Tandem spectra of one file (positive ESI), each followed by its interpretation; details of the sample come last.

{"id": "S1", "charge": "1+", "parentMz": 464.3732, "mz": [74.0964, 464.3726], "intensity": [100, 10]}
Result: Ion formula probably C28H50NO4+. It comes off at 972 s. Collision energy 21.
Assigned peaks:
  74.0964: C4H12N+
  464.3726: C28H50NO4+ precursor

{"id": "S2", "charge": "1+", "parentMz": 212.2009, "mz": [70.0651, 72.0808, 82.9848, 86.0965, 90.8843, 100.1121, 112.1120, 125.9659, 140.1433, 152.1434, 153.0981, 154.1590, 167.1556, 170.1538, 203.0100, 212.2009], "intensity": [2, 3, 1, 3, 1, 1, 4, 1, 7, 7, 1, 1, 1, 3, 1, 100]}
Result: Composition C13H26NO+; not identified further. It comes off at 972 s. Collision energy 21.
Assigned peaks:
  70.0651: C4H8N+ (C9H18O lost)
  72.0808: C4H10N+ (C9H16O lost)
  86.0965: C5H12N+ (C8H14O lost)
  100.1121: C6H14N+ (C7H12O lost)
  112.1120: C7H14N+ (C6H12O lost)
  140.1433: C9H18N+ (C4H8O lost)
  152.1434: C10H18N+ (C3H8O lost)
  154.1590: C10H20N+ (C3H6O lost)
  170.1538: C10H20NO+ (C3H6 lost)
  212.2009: C13H26NO+ precursor

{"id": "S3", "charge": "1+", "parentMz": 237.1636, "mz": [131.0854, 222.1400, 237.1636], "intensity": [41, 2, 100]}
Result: Composition C18H21+; not identified further. It comes off at 973 s. Collision energy 21.
Assigned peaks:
  131.0854: C10H11+ (C8H10 lost)
  237.1636: C18H21+ precursor

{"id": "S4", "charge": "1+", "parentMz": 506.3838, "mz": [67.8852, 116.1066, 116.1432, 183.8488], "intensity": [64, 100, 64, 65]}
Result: Composition C30H52NO5+; not identified further. Class: Steroids and steroid derivatives. It comes off at 975 s. Collision energy 21.
Chance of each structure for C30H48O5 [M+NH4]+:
  0.21 Asiatic Acid, CC1CCC2(C(=O)O)CCC3(C)C(=CCC4C5(C)CC(O)C(O)C(C)(CO)C5CCC43C)C2C1C
  0.79 something else
Assigned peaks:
  116.1066: C6H14NO+
  116.1432: C7H18N+

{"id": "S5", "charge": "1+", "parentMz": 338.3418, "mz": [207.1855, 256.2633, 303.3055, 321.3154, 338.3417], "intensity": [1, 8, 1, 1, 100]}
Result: Composition C22H44NO+; not identified further. It comes off at 976 s. Collision energy 21.
Assigned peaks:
  256.2633: C16H34NO+ (C6H10 lost)
  303.3055: C22H39+ (H2O + NH3 lost)
  321.3154: C22H41O+ (NH3 lost)
  338.3417: C22H44NO+ precursor

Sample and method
Organism or sample type: Homo sapiens; human cytomegalovirus
Mass spectrometer: Thermo Orbitrap Exploris 240
Preparation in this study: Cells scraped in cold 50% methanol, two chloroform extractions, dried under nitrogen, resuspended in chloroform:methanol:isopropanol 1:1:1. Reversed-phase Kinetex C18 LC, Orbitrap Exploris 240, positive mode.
Run details: material: cultured primary fibroblast cells; method: positive mode, reversed phase C18; treatment: HCMV infection with phosphonoacetic acid; time: 72 hours post infection; dose: 100 ug/mL; strain: primary human foreskin fibroblasts (HFF)
Dataset: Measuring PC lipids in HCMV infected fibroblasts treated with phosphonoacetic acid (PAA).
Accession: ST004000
